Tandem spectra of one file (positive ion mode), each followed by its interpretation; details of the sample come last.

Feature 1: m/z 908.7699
95.0853, 68 C7H11+
107.0853, 27 C8H11+
109.1010, 45 C8H13+
119.0853, 30 C9H11+
121.1009, 46 C9H13+
131.0853, 28 C10H11+
135.1167, 32 C10H15+
201.1637, 28 C15H21+
339.2894, 25 C21H39O3+
587.5031, 48 C38H67O4+
589.5188, 100 C38H69O4+
609.4875, 30 C40H65O4+
613.5178, 25 C40H69O4+
623.5035, 31 C41H67O4+
What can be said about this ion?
[M+NH4]+ of TG 55:7, C58H98O6 (rule-based lipid annotation). Retention time: 20.5 min. Energy setting: 30.

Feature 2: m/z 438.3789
88.1121, 39
89.0595, 92
101.1350, 22
133.0860, 100
151.0967, 22 C6H15O4+
154.1494, 21
239.1490, 90 C10H23O6+
291.0801, 22
334.3248, 25
What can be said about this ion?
Ion formula C23H52NO6+; adduct and structure open. Likely class: Organooxygen compounds. Retention time: 20.4 min. Energy setting: 30.

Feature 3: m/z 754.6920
81.0699, 10 C6H9+
83.0854, 8 C6H11+
95.0853, 14 C7H11+
97.1010, 13 C7H13+
109.1009, 11 C8H13+
111.1164, 8 C8H15+
123.1166, 10 C9H15+
137.1328, 4 C10H17+
467.4088, 14 C29H55O4+
495.4407, 100 C31H59O4+
496.4442, 8
509.4557, 7 C32H61O4+
523.4719, 46 C33H63O4+
551.5005, 8
What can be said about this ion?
triacylglycerol; TG 43:0; C46H88O6; [M+NH4]+. Retention time: 20.4 min. Energy setting: 30.

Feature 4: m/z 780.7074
83.0855, 14 C6H11+
95.0854, 25 C7H11+
97.1009, 15 C7H13+
109.1009, 19 C8H13+
123.1167, 13 C9H15+
481.4252, 29 C30H57O4+
493.4258, 9 C31H57O4+
495.4409, 46 C31H59O4+
509.4562, 23 C32H61O4+
521.4565, 100 C33H61O4+
523.4727, 13 C33H63O4+
535.4723, 30 C34H63O4+
549.4880, 49 C35H65O4+
563.5035, 21 C36H67O4+
What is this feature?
triacylglycerol; TG 45:1; C48H90O6; [M+NH4]+. Retention time: 20.5 min. Energy setting: 30.

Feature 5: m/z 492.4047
88.1121, 9 C5H14N+
102.1275, 100 C6H16N+
Which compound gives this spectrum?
Tentative composition C30H54NO4+. Retention time: 20.5 min. Energy setting: 30.

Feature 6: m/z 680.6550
81.0697, 22 C6H9+
83.0855, 63 C6H11+
85.1011, 24 C6H13+
95.0854, 26 C7H11+
97.1010, 100 C7H13+
109.1009, 22 C8H13+
111.1166, 65 C8H15+
121.1009, 17 C9H13+
123.1168, 8 C9H15+
125.1323, 34 C9H17+
135.1165, 23 C10H15+
149.1326, 13 C11H17+
247.2424, 37 C18H31+
265.2526, 60 C18H33O+
Best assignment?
Ion formula C43H86NO4+; adduct and structure open. Retention time: 20.2 min. Energy setting: 30.

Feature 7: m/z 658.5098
88.1118, 22
89.0594, 100 C4H9O2+
133.0858, 97 C6H13O3+
177.1122, 45 C8H17O4+
263.0811, 12
367.9660, 13
459.2819, 16
Which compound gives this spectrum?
Ion formula C33H72NO11+; adduct and structure open. Likely class: Organooxygen compounds. Retention time: 20.3 min. Energy setting: 30.

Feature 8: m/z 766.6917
81.0698, 24 C6H9+
83.0855, 17 C6H11+
88.1119, 38
95.0853, 40 C7H11+
97.1010, 18 C7H13+
109.1009, 31 C8H13+
123.1167, 17 C9H15+
183.1741, 16 C12H23O+
481.4250, 100 C30H57O4+
507.4406, 76 C32H59O4+
509.4559, 15 C32H61O4+
521.4561, 57 C33H61O4+
535.4717, 17 C34H63O4+
549.4875, 83 C35H65O4+
Annotation?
Ion formula C47H92NO6+; adduct and structure open. Likely class: Glycerolipids. Retention time: 20.4 min. Energy setting: 30.

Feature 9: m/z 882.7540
93.0697, 33 C7H9+
95.0853, 72 C7H11+
107.0853, 30 C8H11+
109.1009, 45 C8H13+
121.1010, 50 C9H13+
123.1167, 26 C9H15+
135.1167, 42 C10H15+
149.1325, 27 C11H17+
161.1325, 25 C12H17+
561.4870, 32 C36H65O4+
585.4878, 93 C38H65O4+
587.5033, 100 C38H67O4+
589.5189, 34 C38H69O4+
597.4872, 99 C39H65O4+
What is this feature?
triacylglycerol; TG 53:6; C56H96O6; [M+NH4]+. Retention time: 20.4 min. Energy setting: 30.

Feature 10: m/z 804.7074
95.0853, 40 C7H11+
97.1010, 22 C7H13+
109.1009, 30 C8H13+
121.1010, 19 C9H13+
123.1166, 21 C9H15+
135.1167, 18 C10H15+
507.4405, 75 C32H59O4+
521.4552, 33 C33H61O4+
535.4719, 93 C34H63O4+
547.4717, 100 C35H63O4+
549.4862, 23 C35H65O4+
561.4886, 15
563.5031, 43 C36H67O4+
575.5038, 19 C37H67O4+
Best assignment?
Level 3: TG 47:3 | C50H90O6 | [M+NH4]+. Sum composition; the individual chains are not resolved. Retention time: 20.5 min. Energy setting: 30.

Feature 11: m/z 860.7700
95.0855, 15 C7H11+
107.0857, 13 C8H11+
113.8413, 12
121.1008, 17 C9H13+
135.1167, 14 C10H15+
145.8478, 10
239.9058, 11
250.9710, 10
325.2745, 36
372.8787, 12
412.4311, 12
515.8500, 13
575.5052, 100
603.5229, 12 C38H69NO4+•
Best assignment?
Lipid: TG 51:3 (C54H98O6, [M+NH4]+). Retention time: 20.2 min. Energy setting: 30.

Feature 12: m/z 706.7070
81.0698, 46 C6H9+
83.0855, 66 C6H11+
85.1010, 21 C6H13+
95.0853, 89 C7H11+
97.1009, 68 C7H13+
109.1009, 100 C8H13+
111.1167, 46 C8H15+
123.1167, 51 C9H15+
125.1321, 20 C9H17+
137.1327, 25 C10H17+
151.1481, 19 C11H19+
265.2523, 17 C18H33O+
389.4144, 28 C28H53+
407.4219, 25
Which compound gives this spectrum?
C46H92NO3+; most likely C46H88O3 as [M+NH4]+. No structure assigned. Retention time: 20.5 min. Energy setting: 30.

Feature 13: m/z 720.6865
81.0700, 13 C6H9+
83.0855, 56 C6H11+
85.1009, 23 C6H13+
95.0857, 15 C7H11+
97.1010, 100 C7H13+
109.1012, 11 C8H13+
111.1167, 71 C8H15+
123.1169, 10 C9H15+
125.1320, 39 C9H17+
133.1021, 7
139.1489, 11 C10H19+
165.1274, 7 C11H17O+
245.2261, 15 C18H29+
263.2368, 18 C18H31O+
What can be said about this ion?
Ion formula C46H90NO4+; adduct and structure open. Retention time: 20.5 min. Energy setting: 30.

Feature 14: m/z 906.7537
95.0853, 37 C7H11+
107.0853, 17 C8H11+
109.1011, 21 C8H13+
119.0853, 22 C9H11+
121.1010, 28 C9H13+
131.0853, 26 C10H11+
133.1011, 18 C10H13+
135.1167, 22 C10H15+
201.1636, 30 C15H21+
325.2735, 28 C20H37O3+
337.2739, 19 C21H37O3+
587.5034, 100 C38H67O4+
609.4888, 18
621.4879, 24 C41H65O4+
Which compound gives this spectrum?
Level 3: TG 55:8 | C58H96O6 | [M+NH4]+. Retention time: 20.4 min. Energy setting: 30.

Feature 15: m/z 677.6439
81.0697, 8 C6H9+
83.0854, 59 C6H11+
85.1010, 30 C6H13+
95.0853, 9 C7H11+
97.1010, 100 C7H13+
109.1009, 5 C8H13+
111.1166, 71 C8H15+
121.1010, 4 C9H13+
125.1323, 29 C9H17+
135.1166, 5 C10H15+
139.1479, 8 C10H19+
149.1322, 5 C11H17+
247.2418, 9 C18H31+
265.2525, 10 C18H33O+
Which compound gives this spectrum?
Tentative composition C44H85O4+. Retention time: 20.4 min. Energy setting: 30.

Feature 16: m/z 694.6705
81.0698, 8 C6H9+
83.0854, 55 C6H11+
85.1011, 31 C6H13+
95.0852, 6 C7H11+
97.1010, 100 C7H13+
109.1012, 5 C8H13+
111.1166, 72 C8H15+
121.1014, 4 C9H13+
125.1323, 37 C9H17+
139.1480, 10 C10H19+
153.1638, 5 C11H21+
163.1483, 4 C12H19+
247.2419, 11 C18H31+
265.2522, 13 C18H33O+
Which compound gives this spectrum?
Ion formula C44H88NO4+; adduct and structure open. Retention time: 20.4 min. Energy setting: 30.

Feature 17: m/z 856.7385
93.0698, 42 C7H9+
95.0853, 68 C7H11+
97.1010, 29 C7H13+
107.0853, 34 C8H11+
109.1009, 42 C8H13+
121.1009, 58 C9H13+
135.1166, 61 C10H15+
163.1480, 29 C12H19+
535.4724, 40 C34H63O4+
557.4567, 43 C36H61O4+
561.4877, 84 C36H65O4+
571.4720, 100 C37H63O4+
585.4877, 42 C38H65O4+
589.5189, 49 C38H69O4+
What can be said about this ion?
[M+NH4]+ of TG 51:5, C54H94O6 (rule-based lipid annotation). Retention time: 20.5 min. Energy setting: 30.

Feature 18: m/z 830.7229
95.0854, 67 C7H11+
109.1009, 54 C8H13+
121.1009, 47 C9H13+
123.1166, 31 C9H15+
135.1166, 42 C10H15+
531.4407, 27 C34H59O4+
533.4564, 80 C34H61O4+
535.4713, 27 C34H63O4+
545.4566, 100 C35H61O4+
559.4720, 49 C36H63O4+
561.4888, 37
573.4875, 38 C37H65O4+
587.5032, 78 C38H67O4+
601.5176, 48 C39H69O4+
Best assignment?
[M+NH4]+ of TG 49:4, C52H92O6 (rule-based lipid annotation). Retention time: 20.4 min. Energy setting: 30.

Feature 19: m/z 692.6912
81.0697, 50 C6H9+
83.0854, 72 C6H11+
85.1011, 23 C6H13+
95.0853, 100 C7H11+
97.1010, 72 C7H13+
109.1010, 84 C8H13+
111.1166, 46 C8H15+
123.1167, 47 C9H15+
125.1327, 19 C9H17+
137.1324, 27 C10H17+
151.1481, 20 C11H19+
279.2681, 17 C19H35O+
361.3828, 23 C26H49+
379.3956, 18
Best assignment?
Tentative composition C45H90NO3+. Retention time: 20.4 min. Energy setting: 30.

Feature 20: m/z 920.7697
107.0853, 48 C8H11+
109.1009, 63 C8H13+
119.0851, 57 C9H11+
121.1009, 69 C9H13+
131.0854, 39 C10H11+
135.1166, 48 C10H15+
161.1322, 54 C12H17+
163.1478, 45 C12H19+
339.2891, 43 C21H39O3+
599.5032, 96 C39H67O4+
601.5167, 40 C39H69O4+
621.4872, 73 C41H65O4+
625.5190, 100 C41H69O4+
627.5335, 42 C41H71O4+
Identity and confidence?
Level 3: TG 56:8 | C59H98O6 | [M+NH4]+. Only the total of carbons and double bonds is known. Retention time: 20.4 min. Energy setting: 30.

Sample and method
Sample origin: Caenorhabditis elegans
MS platform: Thermo Orbitrap ID-X Tribrid
Genotype: wild type
Time: day 1 adult
Material: whole worms (day 1 adults)
Method: positive mode lipidomics, C18
Medium: NGM plates with OP50, 51 mM NaCl
This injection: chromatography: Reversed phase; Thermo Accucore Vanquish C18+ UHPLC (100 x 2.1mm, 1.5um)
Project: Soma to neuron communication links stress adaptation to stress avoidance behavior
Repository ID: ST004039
